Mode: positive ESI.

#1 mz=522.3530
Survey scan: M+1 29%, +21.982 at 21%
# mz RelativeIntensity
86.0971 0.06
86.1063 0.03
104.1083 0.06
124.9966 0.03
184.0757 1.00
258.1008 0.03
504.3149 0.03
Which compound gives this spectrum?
The ion is C26H53NO7P+. Class: Glycerophospholipids. Retention 132 s.
Fragment ions: 184.0757 C12H10NO+; 86.0971 C5H12N+

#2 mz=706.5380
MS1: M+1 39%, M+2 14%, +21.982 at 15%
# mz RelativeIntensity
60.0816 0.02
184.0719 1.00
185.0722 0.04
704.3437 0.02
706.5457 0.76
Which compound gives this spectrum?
[M+H]+ of PC 30:0, C38H76NO8P (rule-based lipid annotation). Retention 129 s.
Fragment ions: 184.0719 C5H15NO4P+

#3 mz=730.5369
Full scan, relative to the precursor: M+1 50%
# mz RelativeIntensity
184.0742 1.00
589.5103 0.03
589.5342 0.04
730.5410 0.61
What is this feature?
phosphatidylcholine; PC 32:2; C40H76NO8P; [M+H]+. Only the total of carbons and double bonds is known. Retention 126 s.

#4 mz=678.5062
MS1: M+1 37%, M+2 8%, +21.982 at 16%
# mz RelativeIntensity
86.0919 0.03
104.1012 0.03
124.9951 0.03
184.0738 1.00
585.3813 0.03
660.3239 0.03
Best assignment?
[M+H]+ of PC 28:0, C36H72NO8P (rule-based lipid annotation). Retention 132 s.

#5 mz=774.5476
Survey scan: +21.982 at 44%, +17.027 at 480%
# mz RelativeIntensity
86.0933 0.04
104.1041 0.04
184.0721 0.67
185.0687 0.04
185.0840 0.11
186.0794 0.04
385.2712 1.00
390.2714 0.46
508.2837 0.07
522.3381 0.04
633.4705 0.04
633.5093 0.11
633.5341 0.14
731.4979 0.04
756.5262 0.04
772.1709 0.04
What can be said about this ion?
The ion is C45H77NO7P+. Retention 139 s.
Fragment ions: 633.5341 C40H74O3P+; 508.2837 C27H43NO6P+; 184.0721 C5H15NO4P+

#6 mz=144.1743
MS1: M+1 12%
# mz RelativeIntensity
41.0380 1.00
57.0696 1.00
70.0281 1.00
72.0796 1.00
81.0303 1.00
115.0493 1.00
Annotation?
The ion is C9H22N+. Retention 126 s.
Chance of each structure for C9H21N [M+H]+: nonan-1-amine, CCCCCCCCCN (0.17); 2,3-dimethylheptan-4-amine, CCCC(N)C(C)C(C)C (0.04); 4-ethyl-2-methylhexan-3-amine, CCC(CC)C(N)C(C)C (0.03); none of these (0.76)
Fragment ions: 72.0796 C4H10N+ loss of C5H12; 57.0696 C4H9+ loss of C5H13N; 41.0380 C3H5+

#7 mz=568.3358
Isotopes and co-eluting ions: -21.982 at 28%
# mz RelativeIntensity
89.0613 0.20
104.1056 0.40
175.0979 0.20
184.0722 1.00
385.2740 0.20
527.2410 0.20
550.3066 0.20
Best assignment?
Lipid: LPC 22:6 (C30H50NO7P, [M+H]+). Retention 129 s.
Fragment ions: 385.2740 C25H37O3+; 184.0722 C5H15NO4P+; 104.1056 C5H14NO+

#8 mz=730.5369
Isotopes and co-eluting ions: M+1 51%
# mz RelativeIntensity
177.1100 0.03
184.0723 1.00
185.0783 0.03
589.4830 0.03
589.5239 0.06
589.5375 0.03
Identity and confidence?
The ion is C40H77NO8P+. Retention 122 s.
Fragment ions: 184.0723 C5H15NO4P+

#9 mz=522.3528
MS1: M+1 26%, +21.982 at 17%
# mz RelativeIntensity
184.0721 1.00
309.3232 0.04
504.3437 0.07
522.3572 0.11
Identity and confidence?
The ion is C26H53NO7P+. Retention 128 s.
Fragment ions: 522.3572 C26H53NO7P+ precursor; 504.3437 C26H51NO6P+ loss of H2O; 184.0721 C5H15NO4P+

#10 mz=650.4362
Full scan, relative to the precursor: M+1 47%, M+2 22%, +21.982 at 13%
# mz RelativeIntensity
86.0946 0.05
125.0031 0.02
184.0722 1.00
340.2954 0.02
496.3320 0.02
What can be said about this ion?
The ion is C33H65NO9P+. Retention 145 s.
Fragment ions: 184.0722 C5H15NO4P+

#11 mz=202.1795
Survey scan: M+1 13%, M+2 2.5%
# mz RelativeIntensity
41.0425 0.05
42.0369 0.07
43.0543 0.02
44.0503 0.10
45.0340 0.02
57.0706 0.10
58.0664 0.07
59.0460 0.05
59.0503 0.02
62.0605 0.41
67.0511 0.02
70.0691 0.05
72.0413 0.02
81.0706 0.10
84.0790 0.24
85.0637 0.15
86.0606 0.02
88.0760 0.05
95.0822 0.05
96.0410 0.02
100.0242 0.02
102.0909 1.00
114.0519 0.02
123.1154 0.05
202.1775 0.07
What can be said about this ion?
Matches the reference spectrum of 4-Hydroxy-1-(2-hydroxyethyl)-2,2,6,6-tetramethylpiperidine. Formula C11H23NO2, ion [M+H]+, structure CC1(C)CC(O)CC(C)(C)N1CCO. Retention 107 s.
Fragment ions: 202.1775 C11H24NO2+ precursor; 123.1154 C9H15+ loss of C2H9NO2; 102.0909 C5H12NO+; 85.0637 C5H9O+; 81.0706 C6H9+; 62.0605 C2H8NO+; 59.0503 C3H7O+; 58.0664 C3H8N+; 57.0706 C4H9+; 45.0340 C2H5O+; 44.0503 C2H6N+

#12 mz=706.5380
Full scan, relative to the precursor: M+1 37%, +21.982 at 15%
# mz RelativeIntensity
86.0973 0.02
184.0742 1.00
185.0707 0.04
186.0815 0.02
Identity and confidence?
Level 3: PC 30:0 | C38H76NO8P | [M+H]+. Retention 126 s.

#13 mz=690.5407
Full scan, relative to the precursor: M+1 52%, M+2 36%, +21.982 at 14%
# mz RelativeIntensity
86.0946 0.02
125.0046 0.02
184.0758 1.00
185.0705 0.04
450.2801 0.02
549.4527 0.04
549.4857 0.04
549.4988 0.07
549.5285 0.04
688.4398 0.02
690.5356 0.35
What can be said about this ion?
[M+H]+ of PC O-30:1, C38H76NO7P. Retention 143 s.
Fragment ions: 690.5356 C38H77NO7P+ precursor; 549.4988 C32H70O4P+; 549.4857 C35H65O4+; 184.0758 C12H10NO+

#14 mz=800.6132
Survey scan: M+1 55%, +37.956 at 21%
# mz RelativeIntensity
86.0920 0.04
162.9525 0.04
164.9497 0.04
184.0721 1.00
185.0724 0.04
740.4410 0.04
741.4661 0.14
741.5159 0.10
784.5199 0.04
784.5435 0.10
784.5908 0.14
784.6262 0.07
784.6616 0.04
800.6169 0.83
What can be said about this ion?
The ion is C45H87NO8P+. Retention 117 s.
Fragment ions: 800.6169 C45H87NO8P+ precursor; 184.0721 C5H15NO4P+

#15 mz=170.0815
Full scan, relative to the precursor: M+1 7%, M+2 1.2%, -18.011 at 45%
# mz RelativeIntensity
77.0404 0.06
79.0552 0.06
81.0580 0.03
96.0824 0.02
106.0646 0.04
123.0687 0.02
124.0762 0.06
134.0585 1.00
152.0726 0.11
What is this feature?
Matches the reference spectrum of pyridoxine. Formula C8H11NO3, ion [M+H]+, structure OCc1cnc(C)c(O)c1CO. Retention 103 s.
Fragment ions: 134.0585 C8H8NO+ loss of 2 H2O; 124.0762 C7H10NO+ loss of CH2O2; 106.0646 C7H8N+ loss of CH2O2 + H2O; 79.0552 C6H7+ loss of C2H5NO3

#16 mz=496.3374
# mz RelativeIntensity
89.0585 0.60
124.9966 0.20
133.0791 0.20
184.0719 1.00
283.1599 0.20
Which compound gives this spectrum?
The ion is C24H51NO7P+. Class: Glycerophospholipids. Retention 131 s.
Fragment ions: 184.0719 C5H15NO4P+

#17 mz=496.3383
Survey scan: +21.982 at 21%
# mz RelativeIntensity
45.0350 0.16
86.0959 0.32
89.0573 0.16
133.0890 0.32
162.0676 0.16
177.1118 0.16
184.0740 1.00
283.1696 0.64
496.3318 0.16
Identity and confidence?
The ion is C24H51NO7P+. Class: Glycerophospholipids. Retention 136 s.
Fragment ions: 86.0959 C5H12N+

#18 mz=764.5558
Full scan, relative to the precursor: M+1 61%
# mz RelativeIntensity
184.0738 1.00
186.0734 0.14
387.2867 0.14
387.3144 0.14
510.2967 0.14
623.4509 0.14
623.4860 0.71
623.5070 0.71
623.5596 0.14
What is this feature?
Level 3: PC O-36:6 | C44H78NO7P | [M+H]+. Retention 137 s.
Fragment ions: 623.5070 C41H67O4+; 510.2967 C27H45NO6P+; 387.2867 C25H39O3+

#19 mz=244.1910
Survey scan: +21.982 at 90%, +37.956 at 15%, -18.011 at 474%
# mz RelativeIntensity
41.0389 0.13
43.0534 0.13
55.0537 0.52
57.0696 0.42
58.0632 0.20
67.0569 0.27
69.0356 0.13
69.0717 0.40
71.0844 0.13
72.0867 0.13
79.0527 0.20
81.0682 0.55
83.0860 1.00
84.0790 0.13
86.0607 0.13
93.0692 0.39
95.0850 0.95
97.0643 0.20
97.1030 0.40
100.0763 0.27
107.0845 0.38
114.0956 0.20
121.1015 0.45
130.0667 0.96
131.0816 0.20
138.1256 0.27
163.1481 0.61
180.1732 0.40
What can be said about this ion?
Likely formula C13H25NO3 ([M+H]+, ion C13H26NO3+). Class: Fatty Acyls. Retention 111 s.
Chance of each structure for C13H25NO3 [M+H]+: 13-amino-13-oxotridecanoic acid, NC(=O)CCCCCCCCCCCC(=O)O (in silico) (0.17); none of these (0.83)
Fragment ions: 180.1732 C12H22N+ loss of CH2O2 + H2O; 163.1481 C12H19+ loss of CH7NO3; 121.1015 C9H13+; 107.0845 C8H11+; 100.0763 C5H10NO+; 97.0643 C6H9O+; 95.0850 C7H11+; 93.0692 C7H9+; 86.0607 C4H8NO+; 83.0860 C6H11+; 79.0527 C6H7+; 71.0844 C5H11+; 57.0696 C4H9+; 55.0537 C4H7+; 43.0534 C3H7+; 41.0389 C3H5+

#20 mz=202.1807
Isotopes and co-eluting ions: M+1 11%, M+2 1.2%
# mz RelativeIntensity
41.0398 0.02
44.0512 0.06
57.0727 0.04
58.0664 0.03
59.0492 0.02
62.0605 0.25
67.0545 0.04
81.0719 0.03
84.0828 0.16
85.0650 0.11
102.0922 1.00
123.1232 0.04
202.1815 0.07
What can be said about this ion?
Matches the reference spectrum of 4-Hydroxy-1-(2-hydroxyethyl)-2,2,6,6-tetramethylpiperidine. Formula C11H23NO2, ion [M+H]+, structure CC1(C)CC(O)CC(C)(C)N1CCO. Retention 111 s.
Fragment ions: 202.1815 C11H24NO2+ precursor; 102.0922 C5H12NO+; 85.0650 C5H9O+; 67.0545 C5H7+; 62.0605 C2H8NO+; 58.0664 C3H8N+

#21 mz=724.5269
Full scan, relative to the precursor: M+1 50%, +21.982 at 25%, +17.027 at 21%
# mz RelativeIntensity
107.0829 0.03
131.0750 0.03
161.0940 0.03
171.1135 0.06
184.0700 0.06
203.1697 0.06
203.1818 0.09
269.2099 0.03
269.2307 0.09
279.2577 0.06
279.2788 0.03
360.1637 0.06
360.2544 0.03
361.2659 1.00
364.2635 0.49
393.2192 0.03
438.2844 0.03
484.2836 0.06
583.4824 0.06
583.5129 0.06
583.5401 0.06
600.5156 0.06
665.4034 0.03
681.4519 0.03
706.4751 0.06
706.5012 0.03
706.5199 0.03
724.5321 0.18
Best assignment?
The ion is C41H75NO7P+. Retention 142 s.
Fragment ions: 724.5321 C41H75NO7P+ precursor; 583.4824 C35H68O4P+; 484.2836 C25H43NO6P+

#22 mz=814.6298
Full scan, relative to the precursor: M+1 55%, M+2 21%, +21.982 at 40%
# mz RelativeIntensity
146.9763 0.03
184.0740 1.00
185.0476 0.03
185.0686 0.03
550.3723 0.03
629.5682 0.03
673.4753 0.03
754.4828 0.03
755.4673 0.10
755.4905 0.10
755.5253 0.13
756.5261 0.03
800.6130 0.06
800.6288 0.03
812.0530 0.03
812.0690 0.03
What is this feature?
Likely formula C46H88NO8P ([M+H]+, ion C46H89NO8P+). Retention 117 s.
Fragment ions: 800.6130 C45H87NO8P+ loss of CH2

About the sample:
Organism: Homo sapiens
Instrument: ABI Sciex 6600 TripleTOF
Study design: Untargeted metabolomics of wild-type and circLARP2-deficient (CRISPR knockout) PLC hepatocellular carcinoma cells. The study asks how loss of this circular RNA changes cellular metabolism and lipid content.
Genotype: wild type
Material: Cultured cells
Strain: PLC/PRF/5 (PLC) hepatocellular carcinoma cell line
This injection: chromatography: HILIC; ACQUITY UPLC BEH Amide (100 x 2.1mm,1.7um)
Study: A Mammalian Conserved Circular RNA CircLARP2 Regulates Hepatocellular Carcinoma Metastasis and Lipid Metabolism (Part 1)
